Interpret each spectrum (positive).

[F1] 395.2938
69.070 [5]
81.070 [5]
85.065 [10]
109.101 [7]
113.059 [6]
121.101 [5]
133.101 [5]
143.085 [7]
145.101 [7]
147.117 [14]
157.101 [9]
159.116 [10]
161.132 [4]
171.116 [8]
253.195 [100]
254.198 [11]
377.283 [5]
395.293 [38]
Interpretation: The ion is C27H39O2+. Likely class: Steroids and steroid derivatives. Elutes at 5.1 min.

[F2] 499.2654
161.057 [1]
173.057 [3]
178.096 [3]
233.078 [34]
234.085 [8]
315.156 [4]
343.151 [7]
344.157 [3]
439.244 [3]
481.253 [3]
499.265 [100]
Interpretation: Peaks explained: 343.151 C18H24NaO5+, 315.156 C17H24NaO4+, 233.078 C11H14NaO4+, 173.057 C9H10NaO2+. Ion C27H40NaO7+, likely [M+Na]+ of C27H40O7; structure open. Elutes at 5.1 min.
Candidates for C27H40O7 [M+Na]+, with the chance of each: asnovolin I, COC(=O)CCC1(C)C(C(C)(C)O)CCC(C)C12CC1(C)C(C)=C(C(=O)OC)C(=O)C(C)=C1O2: 0.13 | other: 0.87

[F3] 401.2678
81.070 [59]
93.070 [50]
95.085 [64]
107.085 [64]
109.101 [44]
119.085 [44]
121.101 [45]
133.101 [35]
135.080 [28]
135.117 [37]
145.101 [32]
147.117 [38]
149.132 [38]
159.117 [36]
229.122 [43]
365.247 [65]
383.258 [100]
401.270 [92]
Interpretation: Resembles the [M+H-H2O]+ spectrum of terpestacin (CC1=CCC2(C)C(=O)C(O)=C(C(C)CO)C2CC=C(C)C(O)CCC(C)=CCC1, m/z 385.2737); the precursor differs by +O. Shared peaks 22, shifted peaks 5. That gives C25H37O4+. Likely change: an extra oxygen (hydroxylated or oxidized form). The scaffold is a hypothesis. Elutes at 5.1 min.

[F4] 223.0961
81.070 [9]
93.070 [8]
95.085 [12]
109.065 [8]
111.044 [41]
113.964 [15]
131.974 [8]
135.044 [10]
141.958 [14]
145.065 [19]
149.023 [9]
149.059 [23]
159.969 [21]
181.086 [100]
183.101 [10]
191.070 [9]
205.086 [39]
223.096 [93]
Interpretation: Assigned ions: 205.086 C12H13O3+, 181.086 C10H13O3+, 149.059 C9H9O2+, 145.065 C10H9O+, 111.044 C6H7O2+, 95.085 C7H11+. The ion is C12H15O4+. Elutes at 5.1 min.

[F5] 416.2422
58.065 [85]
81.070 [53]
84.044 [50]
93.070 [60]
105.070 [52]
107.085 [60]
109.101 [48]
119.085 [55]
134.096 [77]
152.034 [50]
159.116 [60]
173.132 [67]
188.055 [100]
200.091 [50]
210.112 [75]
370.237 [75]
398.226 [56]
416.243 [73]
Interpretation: Fragment formulas: 210.112 C11H16NO3+, 188.055 C7H10NO5+, 134.096 C9H12N+, 58.065 C3H8N+. The ion is C24H34NO5+. Elutes at 5.1 min.

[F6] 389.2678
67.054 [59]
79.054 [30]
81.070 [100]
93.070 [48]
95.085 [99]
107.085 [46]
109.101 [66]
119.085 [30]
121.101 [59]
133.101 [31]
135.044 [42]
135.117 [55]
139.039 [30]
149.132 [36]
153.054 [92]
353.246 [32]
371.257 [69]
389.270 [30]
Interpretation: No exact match. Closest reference: ChenoDeoxyCholic acid, CC(CCC(=O)O)C1CCC2C3C(O)CC4CC(O)CCC4(C)C3CCC12C ([M+H-H2O]+ 375.2894), shifted by +13.9793 (+O -H2). (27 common, 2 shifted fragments) Ion formula C24H37O4+. The scaffold is a hypothesis. Elutes at 5.1 min.

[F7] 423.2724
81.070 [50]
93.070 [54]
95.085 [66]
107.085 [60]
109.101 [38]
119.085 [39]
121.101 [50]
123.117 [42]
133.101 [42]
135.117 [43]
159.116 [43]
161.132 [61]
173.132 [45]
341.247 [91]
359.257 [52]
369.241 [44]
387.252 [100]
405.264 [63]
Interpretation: Unknown. Elutes at 5.1 min.

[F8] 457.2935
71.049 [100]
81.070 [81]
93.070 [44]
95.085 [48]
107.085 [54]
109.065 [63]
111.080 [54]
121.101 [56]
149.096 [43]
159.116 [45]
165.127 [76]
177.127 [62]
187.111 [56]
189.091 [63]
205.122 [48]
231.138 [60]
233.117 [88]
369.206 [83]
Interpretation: Fragment formulas: 369.206 C23H29O4+, 233.117 C14H17O3+, 81.070 C6H9+, 71.049 C4H7O+. The ion is C28H41O5+. Elutes at 5.2 min.

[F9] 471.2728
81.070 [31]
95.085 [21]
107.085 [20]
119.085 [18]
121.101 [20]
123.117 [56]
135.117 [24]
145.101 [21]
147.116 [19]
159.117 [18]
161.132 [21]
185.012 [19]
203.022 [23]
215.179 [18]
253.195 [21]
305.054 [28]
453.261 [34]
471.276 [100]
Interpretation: Not annotated. Elutes at 5.2 min.

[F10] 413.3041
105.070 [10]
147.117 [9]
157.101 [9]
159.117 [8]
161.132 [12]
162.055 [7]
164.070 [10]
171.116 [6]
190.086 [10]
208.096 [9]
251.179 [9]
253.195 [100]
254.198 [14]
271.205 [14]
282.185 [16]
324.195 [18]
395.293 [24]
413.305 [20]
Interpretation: Assigned ions: 395.293 C27H39O2+, 271.205 C19H27O+, 253.195 C19H25+, 161.132 C12H17+. The ion is C27H41O3+. Elutes at 5.2 min.

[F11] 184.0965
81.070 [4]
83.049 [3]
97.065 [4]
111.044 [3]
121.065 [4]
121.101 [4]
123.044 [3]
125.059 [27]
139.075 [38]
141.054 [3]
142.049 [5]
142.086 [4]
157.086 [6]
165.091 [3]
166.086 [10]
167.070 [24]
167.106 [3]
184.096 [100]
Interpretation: Main product ions: 167.070 C9H11O3+, 166.086 C9H12NO2+, 139.075 C8H11O2+, 125.059 C7H9O2+. Ion C9H14NO3+, likely [M+H]+ of C9H13NO3; structure open. Elutes at 5.2 min.
Candidates for C9H13NO3 [M+H]+, with the chance of each: 3-Aipta, CC(=O)C1=C(O)C(C(C)C)NC1=O: 0.20 | other: 0.80

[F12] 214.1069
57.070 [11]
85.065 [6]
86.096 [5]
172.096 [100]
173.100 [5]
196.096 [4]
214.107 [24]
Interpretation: Fragments: 172.096 C8H14NO3+, 85.065 C5H9O+, 57.070 C4H9+. The ion is C10H16NO4+. Elutes at 5.2 min.

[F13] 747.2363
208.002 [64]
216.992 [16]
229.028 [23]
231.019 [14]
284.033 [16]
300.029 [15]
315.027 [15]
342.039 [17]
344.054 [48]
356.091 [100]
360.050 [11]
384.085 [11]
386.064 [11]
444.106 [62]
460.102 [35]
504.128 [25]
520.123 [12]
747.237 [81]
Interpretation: No annotation. Elutes at 5.3 min.

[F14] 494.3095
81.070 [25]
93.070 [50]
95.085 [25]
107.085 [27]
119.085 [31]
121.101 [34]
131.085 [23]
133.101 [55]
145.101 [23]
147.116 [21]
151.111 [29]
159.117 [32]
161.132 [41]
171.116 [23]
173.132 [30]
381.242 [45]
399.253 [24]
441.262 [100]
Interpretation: Main product ions: 441.262 C27H37O5+, 133.101 C10H13+, 93.070 C7H9+. Ion C27H44NO7+, likely [M+NH4]+ of C27H40O7; structure open. Elutes at 5.3 min.

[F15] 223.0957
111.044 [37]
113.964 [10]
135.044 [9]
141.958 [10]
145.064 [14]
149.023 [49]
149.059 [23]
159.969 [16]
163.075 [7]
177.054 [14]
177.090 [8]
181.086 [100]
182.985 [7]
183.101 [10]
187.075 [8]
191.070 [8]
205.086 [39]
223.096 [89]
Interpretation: Fragment formulas: 205.086 C12H13O3+, 181.086 C10H13O3+, 149.023 C8H5O3+. Ion C12H15O4+, likely [M+H]+ of C12H14O4; structure open. Elutes at 5.3 min.

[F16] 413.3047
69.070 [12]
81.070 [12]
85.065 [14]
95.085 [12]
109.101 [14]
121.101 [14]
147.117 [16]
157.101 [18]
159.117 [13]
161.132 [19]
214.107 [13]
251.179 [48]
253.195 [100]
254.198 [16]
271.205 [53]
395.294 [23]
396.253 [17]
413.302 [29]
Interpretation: The ion is C27H41O3+. Likely class: Steroids and steroid derivatives. Elutes at 5.4 min.

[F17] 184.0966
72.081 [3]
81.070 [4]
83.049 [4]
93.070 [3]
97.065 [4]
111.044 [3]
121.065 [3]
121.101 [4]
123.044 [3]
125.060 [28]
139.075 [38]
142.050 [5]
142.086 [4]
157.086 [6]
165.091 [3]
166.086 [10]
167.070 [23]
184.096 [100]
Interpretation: Peaks explained: 167.070 C9H11O3+, 166.086 C9H12NO2+, 139.075 C8H11O2+, 125.060 C7H9O2+. Ion C9H14NO3+, likely [M+H]+ of C9H13NO3; structure open. Elutes at 5.4 min.
Candidates for C9H13NO3 [M+H]+, with the chance of each: 3-Aipta, CC(=O)C1=C(O)C(C(C)C)NC1=O: 0.15 | other: 0.85

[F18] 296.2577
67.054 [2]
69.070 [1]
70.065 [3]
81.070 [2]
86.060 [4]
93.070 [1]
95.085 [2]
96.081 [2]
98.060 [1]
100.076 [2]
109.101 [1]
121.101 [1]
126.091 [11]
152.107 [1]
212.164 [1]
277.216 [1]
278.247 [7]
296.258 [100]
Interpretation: Peaks explained: 278.247 C18H32NO+, 126.091 C7H12NO+, 95.085 C7H11+, 86.060 C4H8NO+, 81.070 C6H9+, 70.065 C4H8N+. The ion is C18H34NO2+. Elutes at 5.4 min.

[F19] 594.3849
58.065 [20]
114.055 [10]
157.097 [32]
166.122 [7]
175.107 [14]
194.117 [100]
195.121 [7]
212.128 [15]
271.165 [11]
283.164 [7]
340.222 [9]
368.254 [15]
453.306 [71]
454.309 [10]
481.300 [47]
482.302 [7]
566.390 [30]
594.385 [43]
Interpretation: Main product ions: 481.300 C24H41N4O6+, 453.306 C23H41N4O5+, 194.117 C11H16NO2+, 157.097 C7H13N2O2+. Ion C30H52N5O7+, likely [M+H]+ of C30H51N5O7; structure open. Likely class: Peptidomimetics. Elutes at 5.4 min.
Candidates for C30H51N5O7 [M+H]+, with the chance of each: Destruxin B, CCC(C)C1N=C(O)C2CCCN2C(=O)C(CC(C)C)OC(=O)CCN=C(O)C(C)N(C)C(=O)C(C(C)C)N(C)C1=O: 0.11 | Bursaphelocide-B, CCC(C)C1N=C(O)C2CCCN2C(=O)C(C(C)CC)OC(=O)CCN=C(O)C(C)N(C)C(=O)C(C(C)C)N(C)C1=O: 0.04 | other: 0.85

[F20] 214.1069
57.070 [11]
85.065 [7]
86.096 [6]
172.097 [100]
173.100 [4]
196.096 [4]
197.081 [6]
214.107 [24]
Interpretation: Fragment formulas: 172.097 C8H14NO3+, 85.065 C5H9O+, 57.070 C4H9+. The ion is C10H16NO4+. Elutes at 5.4 min.

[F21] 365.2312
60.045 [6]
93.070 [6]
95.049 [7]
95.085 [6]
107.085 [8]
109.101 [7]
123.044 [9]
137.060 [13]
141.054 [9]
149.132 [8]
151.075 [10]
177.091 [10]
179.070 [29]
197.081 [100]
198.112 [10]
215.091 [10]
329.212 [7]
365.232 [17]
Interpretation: Assigned ions: 215.091 C10H15O5+, 197.081 C10H13O4+, 179.070 C10H11O3+, 137.060 C8H9O2+. The ion is C21H33O5+. Elutes at 5.5 min.

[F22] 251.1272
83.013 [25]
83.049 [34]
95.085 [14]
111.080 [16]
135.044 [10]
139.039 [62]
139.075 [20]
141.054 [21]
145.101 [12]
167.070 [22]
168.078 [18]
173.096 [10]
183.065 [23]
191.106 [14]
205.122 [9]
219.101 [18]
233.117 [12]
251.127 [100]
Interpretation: Assigned ions: 183.065 C9H11O4+, 139.039 C7H7O3+, 83.049 C5H7O+, 83.013 C4H3O2+. Ion C14H19O4+, likely [M+H]+ of C14H18O4; structure open. Likely class: Pyrans. Elutes at 5.5 min.

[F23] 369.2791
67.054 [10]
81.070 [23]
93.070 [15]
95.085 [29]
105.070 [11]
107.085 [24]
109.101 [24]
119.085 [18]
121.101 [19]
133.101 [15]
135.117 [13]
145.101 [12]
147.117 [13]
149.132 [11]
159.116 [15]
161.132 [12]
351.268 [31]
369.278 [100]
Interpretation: Assigned ions: 351.268 C25H35O+, 109.101 C8H13+, 107.085 C8H11+, 95.085 C7H11+. The ion is C25H37O2+. Elutes at 5.5 min.

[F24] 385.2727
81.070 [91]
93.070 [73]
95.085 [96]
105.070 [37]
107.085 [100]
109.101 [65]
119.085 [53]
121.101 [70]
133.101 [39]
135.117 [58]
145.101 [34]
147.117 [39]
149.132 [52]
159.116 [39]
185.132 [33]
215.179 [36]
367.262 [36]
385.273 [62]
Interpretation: Peaks explained: 107.085 C8H11+, 95.085 C7H11+. The ion is C25H37O3+. Elutes at 5.5 min.

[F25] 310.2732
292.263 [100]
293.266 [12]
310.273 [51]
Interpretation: The ion is C19H36NO2+. Elutes at 5.5 min.

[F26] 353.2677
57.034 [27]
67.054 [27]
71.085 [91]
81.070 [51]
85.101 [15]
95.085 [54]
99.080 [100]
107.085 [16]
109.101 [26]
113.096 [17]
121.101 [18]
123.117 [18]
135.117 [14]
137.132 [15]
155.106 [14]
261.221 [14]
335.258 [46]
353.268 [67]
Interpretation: Peaks explained: 99.080 C6H11O+, 95.085 C7H11+, 71.085 C5H11+. The ion is C21H37O4+. Elutes at 5.5 min.

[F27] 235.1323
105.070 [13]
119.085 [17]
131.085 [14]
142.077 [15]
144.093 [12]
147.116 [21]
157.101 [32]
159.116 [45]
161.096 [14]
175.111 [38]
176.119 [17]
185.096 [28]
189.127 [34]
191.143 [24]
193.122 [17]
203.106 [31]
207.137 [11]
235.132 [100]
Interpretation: Peaks explained: 203.106 C13H15O2+, 189.127 C13H17O+, 185.096 C13H13O+, 175.111 C12H15O+, 159.116 C12H15+, 157.101 C12H13+. The ion is C14H19O3+. Likely class: Pyrans. Elutes at 5.6 min.

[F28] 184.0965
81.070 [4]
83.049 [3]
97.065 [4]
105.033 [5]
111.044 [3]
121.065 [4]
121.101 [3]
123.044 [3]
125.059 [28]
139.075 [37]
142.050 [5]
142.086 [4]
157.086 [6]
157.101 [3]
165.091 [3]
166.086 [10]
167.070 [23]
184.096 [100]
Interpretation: Fragments: 167.070 C9H11O3+, 139.075 C8H11O2+, 125.059 C7H9O2+. The ion is C9H14NO3+. Elutes at 5.6 min.

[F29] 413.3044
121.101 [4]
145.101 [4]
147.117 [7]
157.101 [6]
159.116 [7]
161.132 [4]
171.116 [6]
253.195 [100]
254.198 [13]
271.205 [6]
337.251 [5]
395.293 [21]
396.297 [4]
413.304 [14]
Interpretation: Fragments: 395.293 C27H39O2+, 271.205 C19H27O+, 253.195 C19H25+, 171.116 C13H15+, 159.116 C12H15+, 147.117 C11H15+. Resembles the [M+H-H2O]+ spectrum of diosgenin (CC1CCC2(OC1)OC1CC3C4CC=C5CC(O)CCC5(C)C4CCC3(C)C1C2C, m/z 397.3101); the precursor differs by +O. 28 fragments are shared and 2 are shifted. That gives C27H41O3+. The formula is firmer than the structure. Elutes at 5.6 min.

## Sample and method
Organism or sample type: Alternaria
Acquired on: Q Exactive
Study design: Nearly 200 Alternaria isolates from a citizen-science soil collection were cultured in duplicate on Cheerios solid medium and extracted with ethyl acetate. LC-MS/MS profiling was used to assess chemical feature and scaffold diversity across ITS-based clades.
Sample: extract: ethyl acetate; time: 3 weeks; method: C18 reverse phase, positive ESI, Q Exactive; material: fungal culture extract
Study: Chemical and Genetic Fungal Diversity
